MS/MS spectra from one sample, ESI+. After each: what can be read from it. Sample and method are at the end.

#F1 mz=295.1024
73.0292 100 C3H5O2+
85.0291 80 C4H5O2+
97.0289 68 C5H5O2+
69.0343 57 C4H5O+
115.0393 56 C5H7O3+
57.0344 53 C3H5O+
133.0495 21 C5H9O4+
61.0293 20 C2H5O2+
127.0392 20 C6H7O3+
221.0598 20
249.0553 11
145.0500 10 C6H9O4+
109.0292 9 C6H5O2+
136.0761 9
91.0554 6 C7H7+
71.0137 6 C3H3O2+
197.1905 5
Assignment: The ion is C11H19O9+. CE 27.5.
Ranked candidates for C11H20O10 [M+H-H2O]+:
- Vicianose, OC1COC(OCC2OC(O)C(O)C(O)C2O)C(O)C1O (15%)
- O=CC(O)C(O)C(O)COC1OC(CO)C(O)C(O)C1O (3%)
- none of these (82%)

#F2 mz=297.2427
183.1383 100 C11H19O2+
95.0861 47 C7H11+
67.0551 42 C5H7+
81.0706 42 C6H9+
251.2371 27 C17H31O+ (CH2O2 lost)
57.0708 24 C4H9+
69.0708 23 C5H9+
55.0552 22 C4H7+
279.2324 21 C18H31O2+ (H2O lost)
109.1015 20 C8H13+
79.0550 20 C6H7+
93.0704 17 C7H9+
71.0863 16 C5H11+
107.0861 16 C8H11+
169.1587 15 C11H21O+
83.0862 15 C6H11+
97.1019 13 C7H13+
135.1170 11 C10H15+
261.2216 10 C18H29O+ (2 H2O lost)
121.1019 9 C9H13+
125.0967 9 C8H13O+
123.1171 9 C9H15+
141.1274 9 C9H17O+
250.8941 9
105.0705 8 C8H9+
189.1128 7
131.0858 7 C10H11+
71.0136 7 C3H3O2+
81.0341 6 C5H5O+
208.8833 6
91.0549 6 C7H7+
119.0860 5 C9H11+
159.1174 5 C12H15+
97.0653 5 C6H9O+
137.1328 5 C10H17+
187.1485 5
Assignment: The ion is C18H33O3+. CE 27.5.

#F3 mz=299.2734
299.2741 100 precursor
95.0861 68 C7H11+
81.0706 40 C6H9+
109.1017 39 C8H13+
107.0860 29 C8H11+
161.1328 28 C12H17+
67.0551 28 C5H7+
147.1170 27 C11H15+
69.0708 25 C5H9+
105.0704 23 C8H9+
93.0705 23 C7H9+
121.1015 23 C9H13+
119.0859 22 C9H11+
133.1015 21 C10H13+
189.1637 19 C14H21+
203.1796 18 C15H23+ (C7H12 lost)
123.1172 18 C9H15+
55.0551 18 C4H7+
135.1169 16 C10H15+
149.1327 15 C11H17+
175.1484 14 C13H19+
215.1796 14 C16H23+ (C6H12 lost)
83.0863 13 C6H11+
191.1799 12 C14H23+
91.0549 11 C7H7+
201.1643 11 C15H21+ (C7H14 lost)
159.1171 10 C12H15+
145.1014 10 C11H13+
177.1638 10 C13H21+
97.1017 10 C7H13+
57.0708 10 C4H9+
217.1949 10 C16H25+ (C6H10 lost)
137.1326 9 C10H17+
79.0550 9 C6H7+
229.1961 8 C17H25+ (C5H10 lost)
71.0864 7 C5H11+
Assignment: The ion is C22H35+. CE 27.5.

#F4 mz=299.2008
159.0807 100 C11H11O+
299.2007 54 precursor
131.0858 42 C10H11+
91.0548 31 C7H7+
281.1902 24 C20H25O+ (H2O lost)
119.0859 20 C9H11+
105.0705 19 C8H9+
95.0860 12 C7H11+
107.0860 11 C8H11+
93.0705 10 C7H9+
129.0703 9 C10H9+
116.0622 9
171.1168 9 C13H15+
67.0551 8 C5H7+
81.0705 8 C6H9+
121.1013 8 C9H13+
79.0550 8 C6H7+
157.1012 7 C12H13+
199.1115 7 C14H15O+
119.0496 7 C8H7O+
143.0854 6 C11H11+
149.0965 6 C10H13O+
145.1010 6 C11H13+
133.1012 6 C10H13+
109.1016 6 C8H13+
197.1329 5 C15H17+
81.0341 5 C5H5O+
123.0807 5 C8H11O+
159.1170 5 C12H15+
83.0860 5 C6H11+
69.0707 5 C5H9+
263.1795 5 C20H23+ (2 H2O lost)
183.1169 5 C14H15+
55.0550 4 C4H7+
156.0934 4
109.0653 4
Assignment: The ion is C20H27O2+. CE 27.5.

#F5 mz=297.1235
297.1235 100 precursor
108.0449 75 C6H6NO+
154.0500 53 C7H8NO3+
162.0552 39 C9H8NO2+
80.0502 33 C5H6N+
134.0603 27 C8H8NO+
148.0394 22 C8H6NO2+
126.0552 20 C6H8NO2+
144.0809 14 C10H10N+
132.0810 13 C9H10N+
180.0659 10 C9H10NO3+
143.0731 9 C10H9N+•
152.0344 9 C7H6NO3+
119.0370 8 C7H5NO+•
130.0654 8 C9H8N+
109.0289 7 C6H5O2+
120.0448 7 C7H6NO+
152.0708 7 C8H10NO2+
153.0547 6 C8H9O3+
157.0765 5 C10H9N2+
166.0501 4 C8H8NO3+
139.0392 3 C7H7O3+
118.0653 3 C8H8N+
125.0473 3
131.0735 3
81.0341 3
92.0501 3
85.0290 2
147.0313 2
117.0575 2
Assignment: Likely formula C17H16N2O3 ([M+H]+, ion C17H17N2O3+). CE 27.5.

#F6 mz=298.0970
136.0620 100 C5H6N5+ protonated adenine
61.0116 5 C2H5S+
298.0970 3 precursor
Assignment: Neutral formula C11H15N5O3S ([M+H]+); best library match 5'-methylthioadenosine, SMILES CSCC1OC(n2cnc3c(N)ncnc32)C(O)C1O. (5-deoxyribonucleosides). CE 27.5.

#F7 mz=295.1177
111.0808 100 C7H11O+
139.0754 88 C8H11O2+
69.0343 72 C4H5O+
141.0910 72 C8H13O2+
81.0342 56 C5H5O+
83.0498 54 C5H7O+
209.1172 45 C12H17O3+ (C3H2O3 lost)
295.1180 43 precursor
55.0551 42 C4H7+
95.0861 38 C7H11+
93.0704 36 C7H9+
81.0706 32 C6H9+
69.0707 31 C5H9+
151.0755 31 C9H11O2+
57.0344 30 C3H5O+
67.0550 29 C5H7+
85.0291 25 C4H5O2+
207.1016 25 C12H15O3+ (C3H4O3 lost)
221.0598 25
91.0548 23 C7H7+
82.0420 23
135.0805 21 C9H11O+
123.0808 21 C8H11O+
71.0499 20 C4H7O+
79.0550 20 C6H7+
83.0862 19 C6H11+
111.0445 16 C6H7O2+
249.0549 15
97.0653 15 C6H9O+
191.1064 14 C12H15O2+
113.0964 13 C7H13O+
95.0497 12 C6H7O+
105.0702 11 C8H9+
127.0756 11 C7H11O2+
97.0289 10 C5H5O2+
55.0187 10 C3H3O+
Assignment: The ion is C15H19O6+. CE 27.5.

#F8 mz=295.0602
221.0599 100 C15H9O2+ (C2H2O3 lost)
295.0603 93 precursor
249.0548 41 C16H9O3+ (CH2O2 lost)
165.0701 8 C13H9+
285.0758 7
267.0651 5 C16H11O4+ (CO lost)
193.0647 5 C14H9O+
277.0499 4 C17H9O4+ (H2O lost)
Assignment: The ion is C17H11O5+. CE 27.5.

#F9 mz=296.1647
265.1225 100 C18H17O2+ (CH5N lost)
250.0991 45 C17H14O2+•
235.0756 30
234.1041 30 C17H14O+•
296.1645 25 precursor
219.0807 10 C16H11O+ (C3H11NO lost)
207.0808 7 C15H11O+ (C4H11NO lost)
233.0960 6 C17H13O+ (C2H9NO lost)
236.0830 6
221.0960 5 C16H13O+ (C3H9NO lost)
191.0858 5 C15H11+
218.0727 5
222.0642 5
221.0601 4
179.0855 4
203.0858 3
Assignment: The ion is C19H22NO2+. Class: Aporphines. CE 27.5.

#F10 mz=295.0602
295.0603 100 precursor
221.0599 94 C15H9O2+ (C2H2O3 lost)
249.0548 46 C16H9O3+ (CH2O2 lost)
277.0497 10 C17H9O4+ (H2O lost)
165.0701 10 C13H9+
193.0650 6 C14H9O+
285.0757 6
267.0653 5 C16H11O4+ (CO lost)
239.0706 4
Assignment: The ion is C17H11O5+. CE 27.5.

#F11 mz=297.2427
183.1383 100 C11H19O2+
95.0861 47 C7H11+
67.0551 42 C5H7+
81.0706 42 C6H9+
251.2371 27 C17H31O+ (CH2O2 lost)
57.0708 24 C4H9+
69.0708 23 C5H9+
55.0552 22 C4H7+
279.2324 21 C18H31O2+ (H2O lost)
109.1015 20 C8H13+
79.0550 20 C6H7+
93.0704 17 C7H9+
71.0863 16 C5H11+
107.0861 16 C8H11+
169.1587 15 C11H21O+
83.0862 15 C6H11+
97.1019 13 C7H13+
135.1170 11 C10H15+
261.2216 10 C18H29O+ (2 H2O lost)
121.1019 9 C9H13+
125.0967 9 C8H13O+
123.1171 9 C9H15+
141.1274 9 C9H17O+
250.8941 9
105.0705 8 C8H9+
189.1128 7
131.0858 7 C10H11+
71.0136 7 C3H3O2+
81.0341 6 C5H5O+
208.8833 6
91.0549 6 C7H7+
119.0860 5 C9H11+
159.1174 5 C12H15+
97.0653 5 C6H9O+
137.1328 5 C10H17+
187.1485 5
Assignment: The ion is C18H33O3+. CE 27.5.

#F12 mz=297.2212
297.2211 100 precursor
109.1015 36 C8H13+
215.1432 30 C15H19O+ (C6H10 lost)
227.1430 21 C16H19O+ (C5H10 lost)
269.2263 18 C20H29+ (CO lost)
159.1170 14 C12H15+
241.1587 14 C17H21O+ (C4H8 lost)
67.0550 13 C5H7+
145.1011 11 C11H13+
105.0704 10 C8H9+
279.2107 10 C21H27+ (H2O lost)
81.0706 10 C6H9+
95.0861 9 C7H11+
107.0859 9 C8H11+
119.0857 9 C9H11+
187.1117 8 C13H15O+
171.0803 8 C12H11O+
203.1432 8 C14H19O+ (C7H10 lost)
157.1013 8 C12H13+
93.0704 8 C7H9+
145.0647 8 C10H9O+
161.1324 8 C12H17+
185.1326 7 C14H17+
147.1167 7 C11H15+
199.1118 6 C14H15O+ (C7H14 lost)
173.1327 6 C13H17+
131.0854 6 C10H11+
185.0963 6 C13H13O+
133.1014 5 C10H13+
55.0551 5 C4H7+
143.0854 5 C11H11+
201.1272 5 C14H17O+ (C7H12 lost)
159.0811 5 C11H11O+
69.0706 5 C5H9+
199.1485 5 C15H19+ (C6H10O lost)
171.1170 5 C13H15+
Assignment: The ion is C21H29O+. CE 27.5.

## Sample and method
Species named by the depositors: Perilla frutescens
MS platform: Q Exactive
Data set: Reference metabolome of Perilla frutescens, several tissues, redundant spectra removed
